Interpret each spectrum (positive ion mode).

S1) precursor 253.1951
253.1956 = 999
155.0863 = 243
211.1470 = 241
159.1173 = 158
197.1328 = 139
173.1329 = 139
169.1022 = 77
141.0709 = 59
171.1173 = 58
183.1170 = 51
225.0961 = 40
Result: Composition C19H25+; not identified further. Estimated probability 1.00. Observed at 5.4 min.
Peak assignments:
- 141.0709 C11H9+
- 155.0863 C12H11+ loss of C7H14
- 159.1173 C12H15+ loss of C7H10
- 169.1022 C13H13+ loss of C6H12
- 171.1173 C13H15+ loss of C6H10
- 173.1329 C13H17+ loss of C6H8
- 183.1170 C14H15+ loss of C5H10
- 197.1328 C15H17+ loss of C4H8
- 253.1956 C19H25+ precursor

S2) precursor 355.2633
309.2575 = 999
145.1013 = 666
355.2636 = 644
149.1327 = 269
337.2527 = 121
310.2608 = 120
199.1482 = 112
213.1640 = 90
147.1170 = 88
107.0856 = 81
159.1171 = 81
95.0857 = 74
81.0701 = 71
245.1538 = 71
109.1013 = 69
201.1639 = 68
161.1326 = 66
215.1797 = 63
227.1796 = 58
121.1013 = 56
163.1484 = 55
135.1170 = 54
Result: Composition C24H35O2+; not identified further. Estimated probability 1.00. Observed at 5.4 min.
Peak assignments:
- 81.0701 C6H9+
- 95.0857 C7H11+
- 107.0856 C8H11+
- 109.1013 C8H13+
- 121.1013 C9H13+
- 135.1170 C10H15+
- 145.1013 C11H13+
- 147.1170 C11H15+
- 149.1327 C11H17+
- 159.1171 C12H15+
- 161.1326 C12H17+
- 163.1484 C12H19+
- 199.1482 C15H19+
- 201.1639 C15H21+
- 213.1640 C16H21+
- 215.1797 C16H23+
- 227.1796 C17H23+
- 245.1538 C16H21O2+
- 309.2575 C23H33+ loss of CH2O2
- 337.2527 C24H33O+ loss of H2O
- 355.2636 C24H35O2+ precursor

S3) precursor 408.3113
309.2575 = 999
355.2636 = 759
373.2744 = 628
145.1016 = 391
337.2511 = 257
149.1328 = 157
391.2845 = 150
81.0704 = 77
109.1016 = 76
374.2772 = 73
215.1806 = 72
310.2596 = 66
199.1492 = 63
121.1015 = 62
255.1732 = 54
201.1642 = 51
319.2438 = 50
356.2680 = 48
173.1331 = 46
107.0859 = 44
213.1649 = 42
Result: C24H38O4, [M+NH4]+: 12-Ketolithocholic acid or an isomer (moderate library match). CC(CCC(=O)O)C1CCC2C3CCC4CC(O)CCC4(C)C3CC(=O)C12C. Compound class: Steroids and steroid derivatives. Observed at 5.4 min.
Peak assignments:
- 107.0859 C8H11+
- 109.1016 C8H13+
- 309.2575 C23H33+ loss of CH9NO4
- 355.2636 C24H35O2+ loss of 2 H2O + NH3
- 373.2744 C24H37O3+ loss of H2O + NH3
- 391.2845 C24H39O4+ loss of NH3

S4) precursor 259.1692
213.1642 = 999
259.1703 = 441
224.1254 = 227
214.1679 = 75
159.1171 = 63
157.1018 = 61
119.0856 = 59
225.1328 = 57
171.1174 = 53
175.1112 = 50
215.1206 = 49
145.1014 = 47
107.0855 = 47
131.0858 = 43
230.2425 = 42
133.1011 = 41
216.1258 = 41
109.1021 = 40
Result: Composition C17H23O2+; not identified further. Estimated probability 1.00. Observed at 5.4 min.
Peak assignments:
- 107.0855 C8H11+
- 109.1021 C8H13+
- 119.0856 C9H11+
- 131.0858 C10H11+
- 133.1011 C10H13+
- 145.1014 C11H13+
- 157.1018 C12H13+
- 159.1171 C12H15+
- 171.1174 C13H15+ loss of C4H8O2
- 175.1112 C12H15O+ loss of C5H8O
- 213.1642 C16H21+ loss of CH2O2
- 259.1703 C17H23O2+ precursor

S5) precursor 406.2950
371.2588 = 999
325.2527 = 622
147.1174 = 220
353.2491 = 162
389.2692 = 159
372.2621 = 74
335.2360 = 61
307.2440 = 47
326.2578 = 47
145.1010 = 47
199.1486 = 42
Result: Composition C24H40NO4+; not identified further. Likely class: Steroids and steroid derivatives. Estimated probability 1.00. Observed at 5.5 min.
Peak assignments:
- 145.1010 C11H13+
- 147.1174 C11H15+
- 199.1486 C15H19+
- 325.2527 C23H33O+ loss of CH7NO3
- 335.2360 C24H31O+ loss of H9NO3
- 353.2491 C24H33O2+ loss of 2 H2O + NH3
- 371.2588 C24H35O3+ loss of H2O + NH3
- 389.2692 C24H37O4+ loss of NH3

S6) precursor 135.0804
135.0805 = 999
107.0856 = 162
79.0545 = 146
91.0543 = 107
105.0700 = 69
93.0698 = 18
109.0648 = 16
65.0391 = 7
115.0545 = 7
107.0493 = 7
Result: Composition C9H11O+; not identified further. Estimated probability 1.00. Observed at 5.5 min.
Peak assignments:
- 65.0391 C5H5+ loss of C4H6O
- 79.0545 C6H7+ loss of C3H4O
- 91.0543 C7H7+ loss of C2H4O
- 93.0698 C7H9+ loss of C2H2O
- 105.0700 C8H9+ loss of CH2O
- 107.0493 C7H7O+ loss of C2H4
- 107.0856 C8H11+ loss of CO
- 109.0648 C7H9O+ loss of C2H2
- 135.0805 C9H11O+ precursor

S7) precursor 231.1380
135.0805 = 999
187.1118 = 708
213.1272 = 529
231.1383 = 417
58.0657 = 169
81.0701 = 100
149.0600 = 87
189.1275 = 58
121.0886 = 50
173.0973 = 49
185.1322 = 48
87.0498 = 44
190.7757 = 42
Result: Composition C15H19O2+; not identified further. Estimated probability 1.00. Observed at 5.6 min.
Peak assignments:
- 81.0701 C6H9+
- 135.0805 C9H11O+ loss of C6H8O
- 149.0600 C9H9O2+ loss of C6H10
- 173.0973 C12H13O+ loss of C3H6O
- 185.1322 C14H17+ loss of CH2O2
- 187.1118 C13H15O+ loss of C2H4O
- 189.1275 C13H17O+ loss of C2H2O
- 213.1272 C15H17O+ loss of H2O
- 231.1383 C15H19O2+ precursor

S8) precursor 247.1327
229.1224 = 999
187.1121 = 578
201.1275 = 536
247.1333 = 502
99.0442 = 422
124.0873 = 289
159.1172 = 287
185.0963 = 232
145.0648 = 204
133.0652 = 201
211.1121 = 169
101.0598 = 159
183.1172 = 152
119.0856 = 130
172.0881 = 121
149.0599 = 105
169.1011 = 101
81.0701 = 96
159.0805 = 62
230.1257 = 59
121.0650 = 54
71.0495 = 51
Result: Composition C15H19O3+; not identified further. Estimated probability 1.00. Observed at 5.6 min.
Peak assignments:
- 71.0495 C4H7O+
- 81.0701 C6H9+
- 99.0442 C5H7O2+
- 101.0598 C5H9O2+
- 119.0856 C9H11+
- 121.0650 C8H9O+
- 133.0652 C9H9O+
- 145.0648 C10H9O+
- 149.0599 C9H9O2+ loss of C6H10O
- 159.0805 C11H11O+ loss of C4H8O2
- 159.1172 C12H15+ loss of C3H4O3
- 169.1011 C13H13+ loss of C2H6O3
- 172.0881 C12H12O+•
- 183.1172 C14H15+ loss of CH2O2 + H2O
- 185.0963 C13H13O+ loss of C2H6O2
- 187.1121 C13H15O+ loss of C2H4O2
- 201.1275 C14H17O+ loss of CH2O2
- 211.1121 C15H15O+ loss of 2 H2O
- 229.1224 C15H17O2+ loss of H2O
- 247.1333 C15H19O3+ precursor

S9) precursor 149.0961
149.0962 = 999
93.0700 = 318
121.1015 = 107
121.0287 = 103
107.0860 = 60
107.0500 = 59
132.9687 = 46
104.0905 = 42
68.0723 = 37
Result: Composition C10H13O+; not identified further. Estimated probability 0.99. Observed at 5.6 min.
Peak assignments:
- 93.0700 C7H9+ loss of C3H4O
- 107.0500 C7H7O+ loss of C3H6
- 107.0860 C8H11+ loss of C2H2O
- 121.1015 C9H13+ loss of CO
- 149.0962 C10H13O+ precursor
Candidates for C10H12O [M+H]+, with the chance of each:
- deca-1,4,7,9-tetraen-3-one, C=CC=CCC=CC(=O)C=C: 0.09
- 5-methylnona-1,4,6,8-tetraen-3-one, C=CC=CC(C)=CC(=O)C=C: 0.04
- something else: 0.87

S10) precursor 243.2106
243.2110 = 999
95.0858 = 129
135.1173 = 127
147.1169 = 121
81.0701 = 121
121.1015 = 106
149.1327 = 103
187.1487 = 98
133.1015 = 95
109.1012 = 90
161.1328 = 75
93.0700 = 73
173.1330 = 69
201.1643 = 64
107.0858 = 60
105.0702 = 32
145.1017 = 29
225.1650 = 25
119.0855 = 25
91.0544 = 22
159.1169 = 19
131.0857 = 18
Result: Composition C18H27+; not identified further. Estimated probability 1.00. Observed at 5.7 min.
Peak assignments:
- 81.0701 C6H9+
- 91.0544 C7H7+
- 93.0700 C7H9+
- 95.0858 C7H11+
- 105.0702 C8H9+
- 107.0858 C8H11+
- 109.1012 C8H13+
- 119.0855 C9H11+
- 121.1015 C9H13+
- 131.0857 C10H11+
- 133.1015 C10H13+
- 135.1173 C10H15+
- 145.1017 C11H13+ loss of C7H14
- 147.1169 C11H15+ loss of C7H12
- 149.1327 C11H17+ loss of C7H10
- 159.1169 C12H15+ loss of C6H12
- 161.1328 C12H17+ loss of C6H10
- 173.1330 C13H17+ loss of C5H10
- 187.1487 C14H19+ loss of C4H8
- 201.1643 C15H21+ loss of C3H6
- 243.2110 C18H27+ precursor

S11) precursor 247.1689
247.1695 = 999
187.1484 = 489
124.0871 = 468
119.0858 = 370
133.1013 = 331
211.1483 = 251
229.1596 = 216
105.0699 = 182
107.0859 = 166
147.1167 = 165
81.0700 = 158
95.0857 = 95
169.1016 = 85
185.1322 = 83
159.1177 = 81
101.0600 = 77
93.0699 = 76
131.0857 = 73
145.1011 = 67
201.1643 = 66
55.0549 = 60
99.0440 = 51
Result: Composition C16H23O2+; not identified further. Estimated probability 1.00. Observed at 5.7 min.
Peak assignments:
- 55.0549 C4H7+
- 81.0700 C6H9+
- 93.0699 C7H9+
- 95.0857 C7H11+
- 99.0440 C5H7O2+
- 101.0600 C5H9O2+
- 105.0699 C8H9+
- 107.0859 C8H11+
- 119.0858 C9H11+
- 131.0857 C10H11+
- 133.1013 C10H13+
- 145.1011 C11H13+
- 147.1167 C11H15+
- 159.1177 C12H15+ loss of C4H8O2
- 169.1016 C13H13+ loss of C3H10O2
- 185.1322 C14H17+ loss of C2H6O2
- 187.1484 C14H19+ loss of C2H4O2
- 201.1643 C15H21+ loss of CH2O2
- 211.1483 C16H19+ loss of 2 H2O
- 229.1596 C16H21O+ loss of H2O
- 247.1695 C16H23O2+ precursor

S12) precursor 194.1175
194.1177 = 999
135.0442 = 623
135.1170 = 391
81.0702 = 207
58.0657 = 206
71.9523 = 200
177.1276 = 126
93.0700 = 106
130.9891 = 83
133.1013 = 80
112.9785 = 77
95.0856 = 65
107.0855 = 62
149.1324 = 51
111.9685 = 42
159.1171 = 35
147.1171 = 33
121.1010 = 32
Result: Composition C11H16NO2+; not identified further. Estimated probability 1.00. Observed at 5.7 min.
Peak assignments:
- 58.0657 C3H8N+
- 81.0702 C6H9+
- 93.0700 C7H9+
- 95.0856 C7H11+ loss of C4H5NO2
- 107.0855 C8H11+ loss of C3H5NO2
- 121.1010 C9H13+ loss of C2H3NO2
- 133.1013 C10H13+ loss of CH3NO2
- 135.0442 C8H7O2+ loss of C3H9N
- 135.1170 C10H15+ loss of CHNO2
- 194.1177 C11H16NO2+ precursor
Candidates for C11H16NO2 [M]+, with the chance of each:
- (4-carboxyphenyl)methyl-trimethylazanium, C[N+](C)(C)Cc1ccc(C(=O)O)cc1: 0.30
- something else: 0.70

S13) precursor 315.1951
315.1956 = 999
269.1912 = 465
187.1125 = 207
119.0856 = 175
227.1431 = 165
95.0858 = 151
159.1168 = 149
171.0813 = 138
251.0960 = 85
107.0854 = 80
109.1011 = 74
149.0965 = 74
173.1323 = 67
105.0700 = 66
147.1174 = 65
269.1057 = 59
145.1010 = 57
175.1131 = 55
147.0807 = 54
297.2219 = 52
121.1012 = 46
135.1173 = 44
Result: Composition C20H27O3+; not identified further. Estimated probability 0.99. Observed at 5.7 min.
Peak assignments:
- 95.0858 C7H11+
- 105.0700 C8H9+
- 107.0854 C8H11+
- 109.1011 C8H13+
- 119.0856 C9H11+
- 121.1012 C9H13+
- 135.1173 C10H15+
- 145.1010 C11H13+
- 147.0807 C10H11O+
- 147.1174 C11H15+
- 149.0965 C10H13O+
- 159.1168 C12H15+
- 171.0813 C12H11O+
- 173.1323 C13H17+
- 187.1125 C13H15O+
- 227.1431 C16H19O+ loss of C4H8O2
- 269.1912 C19H25O+ loss of CH2O2
- 315.1956 C20H27O3+ precursor

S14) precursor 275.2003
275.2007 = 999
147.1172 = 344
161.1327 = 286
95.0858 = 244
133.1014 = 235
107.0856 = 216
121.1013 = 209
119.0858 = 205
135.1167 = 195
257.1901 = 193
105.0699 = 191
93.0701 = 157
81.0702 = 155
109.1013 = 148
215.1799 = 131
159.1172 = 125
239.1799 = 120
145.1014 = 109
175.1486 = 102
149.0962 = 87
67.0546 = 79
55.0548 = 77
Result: Composition C18H27O2+; not identified further. Likely class: Fatty Acyls. Estimated probability 1.00. Observed at 5.7 min.
Peak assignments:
- 55.0548 C4H7+
- 67.0546 C5H7+
- 81.0702 C6H9+
- 93.0701 C7H9+
- 95.0858 C7H11+
- 105.0699 C8H9+
- 107.0856 C8H11+
- 109.1013 C8H13+
- 119.0858 C9H11+
- 121.1013 C9H13+
- 133.1014 C10H13+
- 135.1167 C10H15+
- 145.1014 C11H13+
- 147.1172 C11H15+
- 149.0962 C10H13O+
- 159.1172 C12H15+
- 161.1327 C12H17+
- 175.1486 C13H19+
- 215.1799 C16H23+ loss of C2H4O2
- 239.1799 C18H23+ loss of 2 H2O
- 257.1901 C18H25O+ loss of H2O
- 275.2007 C18H27O2+ precursor

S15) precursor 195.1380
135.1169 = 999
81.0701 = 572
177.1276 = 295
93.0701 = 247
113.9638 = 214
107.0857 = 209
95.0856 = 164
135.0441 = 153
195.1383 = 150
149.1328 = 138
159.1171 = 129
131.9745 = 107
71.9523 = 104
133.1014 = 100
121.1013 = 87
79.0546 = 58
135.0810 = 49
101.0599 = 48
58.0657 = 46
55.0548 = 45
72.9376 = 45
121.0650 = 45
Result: C12H19O2+; most likely C12H18O2 as [M+H]+. No structure assigned. Likely class: Lactones. Estimated probability 0.96. Observed at 5.7 min.
Peak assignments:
- 55.0548 C4H7+
- 79.0546 C6H7+
- 81.0701 C6H9+
- 93.0701 C7H9+
- 95.0856 C7H11+
- 101.0599 C5H9O2+ loss of C7H10
- 107.0857 C8H11+ loss of C4H8O2
- 121.0650 C8H9O+ loss of C4H10O
- 121.1013 C9H13+ loss of C3H6O2
- 133.1014 C10H13+ loss of C2H6O2
- 135.0810 C9H11O+ loss of C3H8O
- 135.1169 C10H15+ loss of C2H4O2
- 149.1328 C11H17+ loss of CH2O2
- 159.1171 C12H15+ loss of 2 H2O
- 177.1276 C12H17O+ loss of H2O
- 195.1383 C12H19O2+ precursor

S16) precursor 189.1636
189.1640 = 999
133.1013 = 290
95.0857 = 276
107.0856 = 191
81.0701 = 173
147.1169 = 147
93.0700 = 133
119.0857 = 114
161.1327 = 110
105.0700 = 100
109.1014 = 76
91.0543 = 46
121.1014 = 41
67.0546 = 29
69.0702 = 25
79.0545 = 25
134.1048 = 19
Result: Composition C14H21+; not identified further. Estimated probability 1.00. Observed at 5.7 min.
Peak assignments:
- 67.0546 C5H7+
- 69.0702 C5H9+
- 79.0545 C6H7+
- 81.0701 C6H9+
- 91.0543 C7H7+ loss of C7H14
- 93.0700 C7H9+ loss of C7H12
- 95.0857 C7H11+ loss of C7H10
- 105.0700 C8H9+ loss of C6H12
- 107.0856 C8H11+ loss of C6H10
- 109.1014 C8H13+ loss of C6H8
- 119.0857 C9H11+ loss of C5H10
- 121.1014 C9H13+ loss of C5H8
- 133.1013 C10H13+ loss of C4H8
- 147.1169 C11H15+ loss of C3H6
- 161.1327 C12H17+ loss of C2H4
- 189.1640 C14H21+ precursor

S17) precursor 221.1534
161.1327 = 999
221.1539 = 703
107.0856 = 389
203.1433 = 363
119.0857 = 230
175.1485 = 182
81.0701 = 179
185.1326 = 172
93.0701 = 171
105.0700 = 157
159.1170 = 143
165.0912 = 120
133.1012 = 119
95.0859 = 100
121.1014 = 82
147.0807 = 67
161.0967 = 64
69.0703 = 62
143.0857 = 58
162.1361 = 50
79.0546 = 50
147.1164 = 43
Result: Composition C14H21O2+; not identified further. Estimated probability 1.00. Observed at 5.7 min.
Peak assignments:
- 69.0703 C5H9+
- 79.0546 C6H7+
- 81.0701 C6H9+
- 93.0701 C7H9+
- 95.0859 C7H11+
- 105.0700 C8H9+
- 107.0856 C8H11+
- 119.0857 C9H11+
- 121.1014 C9H13+
- 133.1012 C10H13+ loss of C4H8O2
- 143.0857 C11H11+ loss of C3H10O2
- 147.0807 C10H11O+ loss of C4H10O
- 147.1164 C11H15+ loss of C3H6O2
- 159.1170 C12H15+ loss of C2H6O2
- 161.0967 C11H13O+ loss of C3H8O
- 161.1327 C12H17+ loss of C2H4O2
- 165.0912 C10H13O2+ loss of C4H8
- 175.1485 C13H19+ loss of CH2O2
- 185.1326 C14H17+ loss of 2 H2O
- 203.1433 C14H19O+ loss of H2O
- 221.1539 C14H21O2+ precursor

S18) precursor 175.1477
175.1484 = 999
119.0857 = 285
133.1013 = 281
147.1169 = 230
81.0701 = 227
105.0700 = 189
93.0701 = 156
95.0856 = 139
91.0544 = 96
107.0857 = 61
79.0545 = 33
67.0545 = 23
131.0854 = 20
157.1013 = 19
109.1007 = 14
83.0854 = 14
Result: Composition C13H19+; not identified further. Estimated probability 1.00. Observed at 5.7 min.
Peak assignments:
- 67.0545 C5H7+
- 79.0545 C6H7+ loss of C7H12
- 81.0701 C6H9+ loss of C7H10
- 83.0854 C6H11+ loss of C7H8
- 91.0544 C7H7+ loss of C6H12
- 93.0701 C7H9+ loss of C6H10
- 95.0856 C7H11+ loss of C6H8
- 105.0700 C8H9+ loss of C5H10
- 107.0857 C8H11+ loss of C5H8
- 109.1007 C8H13+ loss of C5H6
- 119.0857 C9H11+ loss of C4H8
- 131.0854 C10H11+ loss of C3H8
- 133.1013 C10H13+ loss of C3H6
- 147.1169 C11H15+ loss of C2H4
- 175.1484 C13H19+ precursor

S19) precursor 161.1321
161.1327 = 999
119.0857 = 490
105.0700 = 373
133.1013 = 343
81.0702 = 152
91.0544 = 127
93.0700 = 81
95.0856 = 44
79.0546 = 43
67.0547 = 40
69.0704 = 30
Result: Composition C12H17+; not identified further. Estimated probability 0.99. Observed at 5.8 min.
Peak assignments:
- 67.0547 C5H7+ loss of C7H10
- 69.0704 C5H9+ loss of C7H8
- 79.0546 C6H7+ loss of C6H10
- 81.0702 C6H9+ loss of C6H8
- 91.0544 C7H7+ loss of C5H10
- 93.0700 C7H9+ loss of C5H8
- 95.0856 C7H11+ loss of C5H6
- 105.0700 C8H9+ loss of C4H8
- 119.0857 C9H11+ loss of C3H6
- 133.1013 C10H13+ loss of C2H4
- 161.1327 C12H17+ precursor

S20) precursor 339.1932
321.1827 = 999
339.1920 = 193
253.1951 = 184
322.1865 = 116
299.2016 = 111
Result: C20H28NaO3+; most likely C20H28O3 as [M+Na]+. No structure assigned. Estimated probability 0.92. Observed at 5.9 min.
Peak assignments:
- 253.1951 C19H25+ loss of CH3NaO3
- 299.2016 C20H27O2+ loss of HNaO
- 321.1827 C20H26NaO2+ loss of H2O
- 339.1920 C20H28NaO3+ precursor
Candidates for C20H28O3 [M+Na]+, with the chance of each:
- CC(C)(O)c1ccc2c(c1)CCC1C(C)(C(=O)O)CCCC21C: 0.47
- CC(C)c1ccc2c(c1)C(O)CC1C(C)(C(=O)O)CCCC21C: 0.10
- something else: 0.43

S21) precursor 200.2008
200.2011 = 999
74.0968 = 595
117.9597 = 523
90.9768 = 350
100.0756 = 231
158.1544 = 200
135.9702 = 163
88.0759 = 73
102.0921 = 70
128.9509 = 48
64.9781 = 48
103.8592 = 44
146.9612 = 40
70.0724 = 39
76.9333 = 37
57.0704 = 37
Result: C12H26NO+; most likely C12H25NO as [M+H]+. No structure assigned. Estimated probability 0.97. Observed at 6.0 min.
Peak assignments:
- 57.0704 C4H9+
- 74.0968 C4H12N+
- 88.0759 C4H10NO+
- 100.0756 C5H10NO+
- 102.0921 C5H12NO+ loss of C7H14
- 158.1544 C9H20NO+ loss of C3H6
- 200.2011 C12H26NO+ precursor
Candidates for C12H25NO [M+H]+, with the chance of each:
- N,N-diethyloctanamide, CCCCCCCC(=O)N(CC)CC: 0.34
- N-methyl-N-propyloctanamide, CCCCCCCC(=O)N(C)CCC: 0.08
- Dodecanamide, CCCCCCCCCCCC(N)=O: 0.03
- something else: 0.55

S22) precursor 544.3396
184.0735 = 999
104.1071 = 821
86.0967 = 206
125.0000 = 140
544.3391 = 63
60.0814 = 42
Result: Fragments are those of a lysophosphatidylcholine. Mass fits LPC 20:4, C28H50NO7P, as [M+H]+. Observed at 6.0 min.
Peak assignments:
- 60.0814 C3H10N+
- 86.0967 C5H12N+
- 104.1071 C5H14NO+
- 125.0000 C2H6O4P+
- 184.0735 C5H15NO4P+
- 544.3391 C28H51NO7P+ precursor

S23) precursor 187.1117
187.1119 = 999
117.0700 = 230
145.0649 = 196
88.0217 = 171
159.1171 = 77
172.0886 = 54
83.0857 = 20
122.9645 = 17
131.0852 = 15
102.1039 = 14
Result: Composition C13H15O+; not identified further. Estimated probability 0.99. Observed at 6.1 min.
Peak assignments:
- 83.0857 C6H11+
- 117.0700 C9H9+ loss of C4H6O
- 131.0852 C10H11+ loss of C3H4O
- 145.0649 C10H9O+ loss of C3H6
- 159.1171 C12H15+ loss of CO
- 172.0886 C12H12O+•
- 187.1119 C13H15O+ precursor

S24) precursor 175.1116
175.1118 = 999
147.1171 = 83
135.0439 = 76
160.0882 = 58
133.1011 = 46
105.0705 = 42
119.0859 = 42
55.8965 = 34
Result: Composition C12H15O+; not identified further. Estimated probability 0.99. Observed at 6.1 min.
Peak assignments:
- 105.0705 C8H9+ loss of C4H6O
- 119.0859 C9H11+ loss of C3H4O
- 133.1011 C10H13+ loss of C2H2O
- 147.1171 C11H15+ loss of CO
- 160.0882 C11H12O+•
- 175.1118 C12H15O+ precursor

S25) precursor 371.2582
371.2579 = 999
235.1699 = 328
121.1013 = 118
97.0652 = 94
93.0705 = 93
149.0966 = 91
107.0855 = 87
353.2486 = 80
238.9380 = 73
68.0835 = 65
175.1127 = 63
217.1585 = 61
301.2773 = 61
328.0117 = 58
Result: Composition C24H35O3+; not identified further. Likely class: Steroids and steroid derivatives. Estimated probability 0.99. Observed at 6.2 min.
Peak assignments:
- 93.0705 C7H9+
- 97.0652 C6H9O+
- 107.0855 C8H11+
- 121.1013 C9H13+
- 149.0966 C10H13O+
- 175.1127 C12H15O+
- 217.1585 C15H21O+
- 235.1699 C15H23O2+
- 353.2486 C24H33O2+ loss of H2O
- 371.2579 C24H35O3+ precursor

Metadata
Organism or sample type: Rattus norvegicus
Mass spectrometer: Q Exactive
Study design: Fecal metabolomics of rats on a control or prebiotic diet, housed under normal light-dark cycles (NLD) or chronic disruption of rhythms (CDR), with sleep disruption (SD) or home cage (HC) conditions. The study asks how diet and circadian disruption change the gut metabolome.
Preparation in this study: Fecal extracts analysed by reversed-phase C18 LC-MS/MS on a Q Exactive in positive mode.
Treatment: control diet
Material: feces
Setting: normal light-dark cycle
Study: ONR Primary - Rat - fecal
Repository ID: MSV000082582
